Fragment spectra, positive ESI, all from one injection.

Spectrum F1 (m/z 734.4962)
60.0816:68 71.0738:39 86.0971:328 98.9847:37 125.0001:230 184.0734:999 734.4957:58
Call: Ion C38H73NO10P+, likely [M+H]+ of C38H72NO10P; structure open. Class: Glycerophospholipids. Collision energy 27.5.
Annotated peaks: 734.4957: C38H73NO10P+ precursor; 184.0734: C5H15NO4P+; 125.0001: C2H6O4P+; 86.0971: C5H12N+; 60.0816: C3H10N+

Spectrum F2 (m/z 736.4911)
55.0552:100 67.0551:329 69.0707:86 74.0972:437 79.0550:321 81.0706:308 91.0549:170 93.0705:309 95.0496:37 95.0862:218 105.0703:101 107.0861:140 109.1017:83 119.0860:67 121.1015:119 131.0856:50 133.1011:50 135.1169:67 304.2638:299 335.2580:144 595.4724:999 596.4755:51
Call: Fragments are those of a phosphatidylethanolamine. Mass fits PE 36:6, C41H70NO8P, as [M+H]+. Collision energy 27.5.
Annotated peaks: 595.4724: C39H63O4+; 335.2580: C21H35O3+; 304.2638: C20H34NO+; 135.1169: C10H15+; 133.1011: C10H13+; 131.0856: C10H11+; 121.1015: C9H13+; 119.0860: C9H11+; 109.1017: C8H13+; 107.0861: C8H11+; 105.0703: C8H9+; 95.0862: C7H11+; 93.0705: C7H9+; 91.0549: C7H7+; 81.0706: C6H9+; 79.0550: C6H7+; 74.0972: C4H12N+; 69.0707: C5H9+; 67.0551: C5H7+; 55.0552: C4H7+

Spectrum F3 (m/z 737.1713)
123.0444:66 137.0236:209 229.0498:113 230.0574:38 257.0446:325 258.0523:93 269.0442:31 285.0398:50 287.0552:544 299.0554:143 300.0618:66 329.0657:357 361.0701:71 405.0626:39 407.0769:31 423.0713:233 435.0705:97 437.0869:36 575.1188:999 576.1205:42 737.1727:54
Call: Ion C36H33O17+, likely [M+H]+ of C36H32O17; structure open. Collision energy 27.5.
Annotated peaks: 737.1727: C36H33O17+ precursor; 575.1188: C30H23O12+; 435.0705: C23H15O9+; 423.0713: C22H15O9+; 361.0701: C21H13O6+; 329.0657: C17H13O7+; 299.0554: C16H11O6+; 287.0552: C15H11O6+; 285.0398: C15H9O6+; 257.0446: C14H9O5+; 229.0498: C13H9O4+; 137.0236: C7H5O3+; 123.0444: C7H7O2+

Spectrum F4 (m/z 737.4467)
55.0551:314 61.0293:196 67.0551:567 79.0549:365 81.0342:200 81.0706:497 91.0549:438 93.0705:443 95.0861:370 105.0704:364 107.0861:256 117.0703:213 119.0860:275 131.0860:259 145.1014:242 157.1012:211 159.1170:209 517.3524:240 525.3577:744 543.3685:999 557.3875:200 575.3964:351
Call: Ion formula C40H65O12+; adduct and structure open. Collision energy 27.5.
Annotated peaks: 575.3964: C34H55O7+; 543.3685: C33H51O6+; 525.3577: C33H49O5+; 517.3524: C31H49O6+; 159.1170: C12H15+; 157.1012: C12H13+; 145.1014: C11H13+; 131.0860: C10H11+; 119.0860: C9H11+; 117.0703: C9H9+; 107.0861: C8H11+; 105.0704: C8H9+; 95.0861: C7H11+; 93.0705: C7H9+; 91.0549: C7H7+; 81.0706: C6H9+; 81.0342: C5H5O+; 79.0549: C6H7+; 67.0551: C5H7+; 61.0293: C2H5O2+; 55.0551: C4H7+

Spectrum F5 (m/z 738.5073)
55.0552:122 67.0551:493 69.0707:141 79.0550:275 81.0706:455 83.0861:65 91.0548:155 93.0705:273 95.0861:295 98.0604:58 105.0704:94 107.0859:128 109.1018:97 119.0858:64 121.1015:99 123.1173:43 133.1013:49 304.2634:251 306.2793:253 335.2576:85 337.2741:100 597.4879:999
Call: phosphatidylethanolamine; PE 36:5; C41H72NO8P; [M+H]+. Collision energy 27.5.
Annotated peaks: 597.4879: C39H65O4+; 337.2741: C21H37O3+; 335.2576: C21H35O3+; 306.2793: C20H36NO+; 304.2634: C20H34NO+; 133.1013: C10H13+; 123.1173: C9H15+; 121.1015: C9H13+; 119.0858: C9H11+; 109.1018: C8H13+; 107.0859: C8H11+; 105.0704: C8H9+; 98.0604: C5H8NO+; 95.0861: C7H11+; 93.0705: C7H9+; 91.0548: C7H7+; 83.0861: C6H11+; 81.0706: C6H9+; 79.0550: C6H7+; 69.0707: C5H9+; 67.0551: C5H7+; 55.0552: C4H7+

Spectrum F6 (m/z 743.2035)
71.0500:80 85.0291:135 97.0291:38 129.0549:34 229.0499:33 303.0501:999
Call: Ion formula C32H39O20+; adduct and structure open. Collision energy 27.5.
Annotated peaks: 303.0501: C15H11O7+; 85.0291: C4H5O2+; 71.0500: C4H7O+

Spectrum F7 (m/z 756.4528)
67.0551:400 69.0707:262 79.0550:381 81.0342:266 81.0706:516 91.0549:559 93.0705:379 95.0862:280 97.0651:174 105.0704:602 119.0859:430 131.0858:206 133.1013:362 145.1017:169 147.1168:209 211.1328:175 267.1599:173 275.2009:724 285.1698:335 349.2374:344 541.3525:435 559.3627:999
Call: Ion C39H66NO13+, likely [M+NH4]+ of C39H62O13; structure open. Collision energy 27.5.
Annotated peaks: 559.3627: C33H51O7+; 349.2374: C21H33O4+; 285.1698: C15H25O5+; 275.2009: C18H27O2+; 267.1599: C15H23O4+; 211.1328: C12H19O3+; 147.1168: C11H15+; 145.1017: C11H13+; 133.1013: C10H13+; 131.0858: C10H11+; 119.0859: C9H11+; 105.0704: C8H9+; 97.0651: C6H9O+; 95.0862: C7H11+; 93.0705: C7H9+; 91.0549: C7H7+; 81.0706: C6H9+; 81.0342: C5H5O+; 79.0550: C6H7+; 69.0707: C5H9+; 67.0551: C5H7+

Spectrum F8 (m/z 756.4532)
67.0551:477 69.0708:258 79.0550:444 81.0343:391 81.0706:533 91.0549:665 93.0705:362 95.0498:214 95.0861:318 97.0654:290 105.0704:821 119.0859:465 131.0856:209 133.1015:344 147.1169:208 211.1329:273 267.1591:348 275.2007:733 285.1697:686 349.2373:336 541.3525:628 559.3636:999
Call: Ion C39H66NO13+, likely [M+NH4]+ of C39H62O13; structure open. Collision energy 27.5.
Annotated peaks: 559.3636: C33H51O7+; 349.2373: C21H33O4+; 285.1697: C15H25O5+; 275.2007: C18H27O2+; 267.1591: C15H23O4+; 211.1329: C12H19O3+; 147.1169: C11H15+; 133.1015: C10H13+; 131.0856: C10H11+; 119.0859: C9H11+; 105.0704: C8H9+; 97.0654: C6H9O+; 95.0861: C7H11+; 95.0498: C6H7O+; 93.0705: C7H9+; 91.0549: C7H7+; 81.0706: C6H9+; 81.0343: C5H5O+; 79.0550: C6H7+; 69.0708: C5H9+; 67.0551: C5H7+

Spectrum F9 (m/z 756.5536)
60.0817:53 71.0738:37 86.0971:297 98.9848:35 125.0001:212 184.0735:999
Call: phosphatidylcholine; PC 34:3; C42H78NO8P; [M+H]+. Collision energy 27.5.
Annotated peaks: 184.0735: C5H15NO4P+; 125.0001: C2H6O4P+; 86.0971: C5H12N+; 60.0817: C3H10N+

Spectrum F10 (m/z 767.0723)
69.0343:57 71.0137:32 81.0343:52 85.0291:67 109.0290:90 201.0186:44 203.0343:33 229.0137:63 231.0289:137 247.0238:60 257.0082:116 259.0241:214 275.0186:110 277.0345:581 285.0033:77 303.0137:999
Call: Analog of Pedunculagin (O=CC1OC(=O)c2cc(O)c(O)c(O)c2-c2c(cc(O)c(O)c2O)C(=O)OC1C1OC(=O)c2cc(O)c(O)c(O)c2-c2c(cc(O)c(O)c2O)C(=O)OCC1O); mass difference -18.0106, -H2O. That gives C34H23O21+. The link is tentative. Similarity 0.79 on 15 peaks. Collision energy 27.5.
Annotated peaks: 277.0345: C13H9O7+; 275.0186: C13H7O7+; 259.0241: C13H7O6+; 247.0238: C12H7O6+; 231.0289: C12H7O5+; 109.0290: C6H5O2+; 81.0343: C5H5O+; 69.0343: C4H5O+

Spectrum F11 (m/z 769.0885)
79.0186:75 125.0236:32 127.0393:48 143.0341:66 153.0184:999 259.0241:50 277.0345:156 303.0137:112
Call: Ion formula C34H25O21+; adduct and structure open. Class: Tannins. Collision energy 27.5.
Annotated peaks: 277.0345: C13H9O7+; 259.0241: C13H7O6+; 153.0184: C7H5O4+; 143.0341: C6H7O4+; 127.0393: C6H7O3+; 79.0186: C5H3O+

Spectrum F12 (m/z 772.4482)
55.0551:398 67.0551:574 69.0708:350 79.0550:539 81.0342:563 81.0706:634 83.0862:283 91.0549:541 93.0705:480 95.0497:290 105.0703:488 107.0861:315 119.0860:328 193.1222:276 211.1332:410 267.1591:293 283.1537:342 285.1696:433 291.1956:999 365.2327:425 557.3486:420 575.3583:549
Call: Ion C39H66NO14+, likely [M+NH4]+ of C39H62O14; structure open. Collision energy 27.5.
Annotated peaks: 575.3583: C33H51O8+; 365.2327: C21H33O5+; 291.1956: C18H27O3+; 285.1696: C15H25O5+; 283.1537: C15H23O5+; 267.1591: C15H23O4+; 211.1332: C12H19O3+; 193.1222: C12H17O2+; 119.0860: C9H11+; 107.0861: C8H11+; 105.0703: C8H9+; 95.0497: C6H7O+; 93.0705: C7H9+; 91.0549: C7H7+; 83.0862: C6H11+; 81.0706: C6H9+; 81.0342: C5H5O+; 79.0550: C6H7+; 69.0708: C5H9+; 67.0551: C5H7+; 55.0551: C4H7+

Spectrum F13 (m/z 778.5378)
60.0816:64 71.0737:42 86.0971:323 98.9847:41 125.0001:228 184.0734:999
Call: phosphatidylcholine; PC 36:6; C44H76NO8P; [M+H]+. Sum composition; the individual chains are not resolved. Collision energy 27.5.
Annotated peaks: 184.0734: C5H15NO4P+; 125.0001: C2H6O4P+; 98.9847: H4O4P+; 86.0971: C5H12N+; 60.0816: C3H10N+

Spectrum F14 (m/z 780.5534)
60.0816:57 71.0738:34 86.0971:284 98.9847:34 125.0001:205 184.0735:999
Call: [M+H]+ of PC 36:5, C44H78NO8P (rule-based lipid annotation). Collision energy 27.5.
Annotated peaks: 184.0735: C5H15NO4P+; 125.0001: C2H6O4P+; 86.0971: C5H12N+; 60.0816: C3H10N+

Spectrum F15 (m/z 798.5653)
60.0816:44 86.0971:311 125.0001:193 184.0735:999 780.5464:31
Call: [M+H]+ of PC 36:4;O, C44H80NO9P. Collision energy 27.5.
Annotated peaks: 184.0735: C5H15NO4P+; 125.0001: C2H6O4P+; 86.0971: C5H12N+; 60.0816: C3H10N+

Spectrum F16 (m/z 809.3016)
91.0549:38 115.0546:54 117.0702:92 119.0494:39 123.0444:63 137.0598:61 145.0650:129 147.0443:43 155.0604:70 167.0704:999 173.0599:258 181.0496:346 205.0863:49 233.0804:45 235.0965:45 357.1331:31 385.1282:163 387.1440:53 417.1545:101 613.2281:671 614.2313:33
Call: Ion C42H49O16+, likely [M+H]+ of C42H48O16; structure open. Collision energy 27.5.
Annotated peaks: 613.2281: C32H37O12+; 417.1545: C22H25O8+; 387.1440: C21H23O7+; 385.1282: C21H21O7+; 235.0965: C13H15O4+; 233.0804: C13H13O4+; 205.0863: C12H13O3+; 181.0496: C9H9O4+; 173.0599: C11H9O2+; 167.0704: C9H11O3+; 147.0443: C9H7O2+; 145.0650: C10H9O+; 137.0598: C8H9O2+; 123.0444: C7H7O2+; 117.0702: C9H9+; 115.0546: C9H7+

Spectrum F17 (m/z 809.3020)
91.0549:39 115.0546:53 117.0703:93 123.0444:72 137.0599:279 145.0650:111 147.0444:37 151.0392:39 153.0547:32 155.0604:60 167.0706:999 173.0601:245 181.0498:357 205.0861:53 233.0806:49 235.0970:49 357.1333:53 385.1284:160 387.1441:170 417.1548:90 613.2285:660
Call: Ion C42H49O16+, likely [M+H]+ of C42H48O16; structure open. Collision energy 27.5.
Annotated peaks: 613.2285: C32H37O12+; 417.1548: C22H25O8+; 387.1441: C21H23O7+; 385.1284: C21H21O7+; 357.1333: C20H21O6+; 235.0970: C13H15O4+; 233.0806: C13H13O4+; 205.0861: C12H13O3+; 181.0498: C9H9O4+; 173.0601: C11H9O2+; 167.0706: C9H11O3+; 145.0650: C10H9O+; 137.0599: C8H9O2+; 123.0444: C7H7O2+; 117.0703: C9H9+; 115.0546: C9H7+

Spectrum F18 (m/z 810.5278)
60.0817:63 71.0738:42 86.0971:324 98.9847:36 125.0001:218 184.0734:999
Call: Ion formula C44H77NO10P+; adduct and structure open. Class: Glycerophospholipids. Collision energy 27.5.
Annotated peaks: 184.0734: C5H15NO4P+; 125.0001: C2H6O4P+; 86.0971: C5H12N+; 60.0817: C3H10N+
Ranked candidates: CCCCCC=CCC1C=CC(=O)C1=CC1OC1CCCC(=O)OC(COC(=O)CCCCCCCCCCCCCCC)COP(=O)(O)OCC[N+](C)(C)C as [M]+, p=9%; CCC=CCC=CC=CC(O)CCCCCCCC(=O)OCC(COP(=O)(O)OCC[N+](C)(C)C)OC(=O)CCCCCCCCc1oc(CCC)c(C)c1C as [M+H]+, p=5%; CCC=CCC=CC=CC(O)CCCCCCCC(=O)OC(COC(=O)CCCCCCCCc1oc(CCC)c(C)c1C)COP(=O)(O)OCC[N+](C)(C)C as [M+H]+, p=4%; CCC=CCC(O)C=CC=CCCCCCCCC(=O)OCC(COP(=O)(O)OCC[N+](C)(C)C)OC(=O)CCCCCCCCc1oc(CCC)c(C)c1C as [M+H]+, p=3%; something else, p=79%

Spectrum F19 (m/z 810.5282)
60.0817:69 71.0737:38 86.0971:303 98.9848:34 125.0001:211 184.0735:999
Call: Ion formula C44H77NO10P+; adduct and structure open. Collision energy 27.5.
Annotated peaks: 184.0735: C5H15NO4P+; 125.0001: C2H6O4P+; 86.0971: C5H12N+; 60.0817: C3H10N+
Ranked candidates: CCCCCC=CCC1C=CC(=O)C1=CC1OC1CCCC(=O)OC(COC(=O)CCCCCCCCCCCCCCC)COP(=O)(O)OCC[N+](C)(C)C as [M]+, p=9%; CCC=CCC=CC=CC(O)CCCCCCCC(=O)OCC(COP(=O)(O)OCC[N+](C)(C)C)OC(=O)CCCCCCCCc1oc(CCC)c(C)c1C as [M+H]+, p=5%; CCC=CCC=CC=CC(O)CCCCCCCC(=O)OC(COC(=O)CCCCCCCCc1oc(CCC)c(C)c1C)COP(=O)(O)OCC[N+](C)(C)C as [M+H]+, p=4%; CCC=CCC(O)C=CC=CCCCCCCCC(=O)OCC(COP(=O)(O)OCC[N+](C)(C)C)OC(=O)CCCCCCCCc1oc(CCC)c(C)c1C as [M+H]+, p=3%; something else, p=79%

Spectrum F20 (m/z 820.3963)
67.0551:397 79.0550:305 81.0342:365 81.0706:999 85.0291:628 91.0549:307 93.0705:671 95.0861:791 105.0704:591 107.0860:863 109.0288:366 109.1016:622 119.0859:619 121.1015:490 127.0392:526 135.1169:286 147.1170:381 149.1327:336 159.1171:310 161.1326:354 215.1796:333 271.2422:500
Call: Ion C38H62NO18+, likely [M+NH4]+ of C38H58O18; structure open. Collision energy 27.5.
Annotated peaks: 271.2422: C20H31+; 215.1796: C16H23+; 161.1326: C12H17+; 159.1171: C12H15+; 149.1327: C11H17+; 147.1170: C11H15+; 135.1169: C10H15+; 127.0392: C6H7O3+; 121.1015: C9H13+; 119.0859: C9H11+; 109.1016: C8H13+; 109.0288: C6H5O2+; 107.0860: C8H11+; 105.0704: C8H9+; 95.0861: C7H11+; 93.0705: C7H9+; 91.0549: C7H7+; 85.0291: C4H5O2+; 81.0706: C6H9+; 81.0342: C5H5O+; 79.0550: C6H7+; 67.0551: C5H7+
Ranked candidates for C38H58O18 [M+NH4]+: C=CC(C)(CCC=C(C)CCC=C(C)CCC=C(C)COC1OC(COC(=O)CC(=O)O)C(O)C(O)C1O)OC1OC(COC(=O)CC(=O)O)C(O)C(O)C1O (in silico), p=11%; something else, p=89%

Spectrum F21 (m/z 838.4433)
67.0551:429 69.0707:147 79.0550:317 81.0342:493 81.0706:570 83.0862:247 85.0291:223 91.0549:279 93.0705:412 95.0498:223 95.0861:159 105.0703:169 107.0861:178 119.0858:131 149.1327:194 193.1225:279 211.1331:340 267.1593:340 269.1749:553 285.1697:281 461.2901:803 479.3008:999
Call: Ion C39H68NO18+, likely [M+NH4]+ of C39H64O18; structure open. Collision energy 27.5.
Annotated peaks: 479.3008: C27H43O7+; 461.2901: C27H41O6+; 285.1697: C15H25O5+; 269.1749: C15H25O4+; 267.1593: C15H23O4+; 211.1331: C12H19O3+; 193.1225: C12H17O2+; 149.1327: C11H17+; 119.0858: C9H11+; 107.0861: C8H11+; 105.0703: C8H9+; 95.0861: C7H11+; 95.0498: C6H7O+; 93.0705: C7H9+; 91.0549: C7H7+; 85.0291: C4H5O2+; 83.0862: C6H11+; 81.0706: C6H9+; 81.0342: C5H5O+; 79.0550: C6H7+; 69.0707: C5H9+; 67.0551: C5H7+

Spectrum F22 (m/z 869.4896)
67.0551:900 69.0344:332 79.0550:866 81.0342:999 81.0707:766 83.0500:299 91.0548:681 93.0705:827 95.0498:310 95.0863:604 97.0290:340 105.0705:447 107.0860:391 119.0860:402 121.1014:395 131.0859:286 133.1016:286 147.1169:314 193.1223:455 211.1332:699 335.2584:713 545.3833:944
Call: Ion formula C45H73O16+; adduct and structure open. Collision energy 27.5.
Annotated peaks: 545.3833: C33H53O6+; 335.2584: C21H35O3+; 211.1332: C12H19O3+; 193.1223: C12H17O2+; 147.1169: C11H15+; 133.1016: C10H13+; 131.0859: C10H11+; 121.1014: C9H13+; 119.0860: C9H11+; 107.0860: C8H11+; 105.0705: C8H9+; 97.0290: C5H5O2+; 95.0863: C7H11+; 95.0498: C6H7O+; 93.0705: C7H9+; 91.0548: C7H7+; 83.0500: C5H7O+; 81.0707: C6H9+; 81.0342: C5H5O+; 79.0550: C6H7+; 69.0344: C4H5O+; 67.0551: C5H7+

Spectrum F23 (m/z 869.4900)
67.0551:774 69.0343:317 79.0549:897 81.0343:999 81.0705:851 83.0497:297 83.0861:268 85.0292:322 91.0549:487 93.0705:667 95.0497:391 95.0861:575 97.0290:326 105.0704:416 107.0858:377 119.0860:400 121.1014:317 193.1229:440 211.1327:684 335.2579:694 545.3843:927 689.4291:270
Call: Ion formula C45H73O16+; adduct and structure open. Collision energy 27.5.
Annotated peaks: 689.4291: C39H61O10+; 545.3843: C33H53O6+; 335.2579: C21H35O3+; 211.1327: C12H19O3+; 193.1229: C12H17O2+; 121.1014: C9H13+; 119.0860: C9H11+; 107.0858: C8H11+; 105.0704: C8H9+; 97.0290: C5H5O2+; 95.0861: C7H11+; 95.0497: C6H7O+; 93.0705: C7H9+; 91.0549: C7H7+; 85.0292: C4H5O2+; 83.0861: C6H11+; 83.0497: C5H7O+; 81.0705: C6H9+; 81.0343: C5H5O+; 79.0549: C6H7+; 69.0343: C4H5O+; 67.0551: C5H7+

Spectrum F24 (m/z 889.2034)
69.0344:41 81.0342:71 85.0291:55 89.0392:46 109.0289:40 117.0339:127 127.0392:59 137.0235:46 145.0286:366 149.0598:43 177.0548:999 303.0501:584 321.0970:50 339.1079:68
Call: Ion formula C40H41O23+; adduct and structure open. Class: Flavonoids. Collision energy 27.5.
Annotated peaks: 339.1079: C16H19O8+; 321.0970: C16H17O7+; 303.0501: C15H11O7+; 177.0548: C10H9O3+; 149.0598: C9H9O2+; 145.0286: C9H5O2+; 137.0235: C7H5O3+; 127.0392: C6H7O3+; 117.0339: C8H5O+; 109.0289: C6H5O2+; 89.0392: C7H5+; 85.0291: C4H5O2+; 81.0342: C5H5O+; 69.0344: C4H5O+

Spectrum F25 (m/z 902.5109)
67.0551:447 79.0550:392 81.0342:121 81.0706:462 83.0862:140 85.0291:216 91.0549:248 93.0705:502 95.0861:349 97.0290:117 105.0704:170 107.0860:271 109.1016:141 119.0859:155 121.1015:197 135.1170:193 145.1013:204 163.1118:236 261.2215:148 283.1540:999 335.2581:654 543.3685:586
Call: Ion C45H76NO17+, likely [M+NH4]+ of C45H72O17; structure open. Collision energy 27.5.
Annotated peaks: 543.3685: C33H51O6+; 335.2581: C21H35O3+; 283.1540: C15H23O5+; 261.2215: C18H29O+; 163.1118: C11H15O+; 145.1013: C11H13+; 135.1170: C10H15+; 121.1015: C9H13+; 119.0859: C9H11+; 109.1016: C8H13+; 107.0860: C8H11+; 105.0704: C8H9+; 97.0290: C5H5O2+; 95.0861: C7H11+; 93.0705: C7H9+; 91.0549: C7H7+; 85.0291: C4H5O2+; 83.0862: C6H11+; 81.0706: C6H9+; 81.0342: C5H5O+; 79.0550: C6H7+; 67.0551: C5H7+

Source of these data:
Species named by the depositors: Rosa multiflora
Mass spectrometer: Q Exactive
Study: Reference metabolome of Rosa multiflora, several tissues, redundant spectra removed
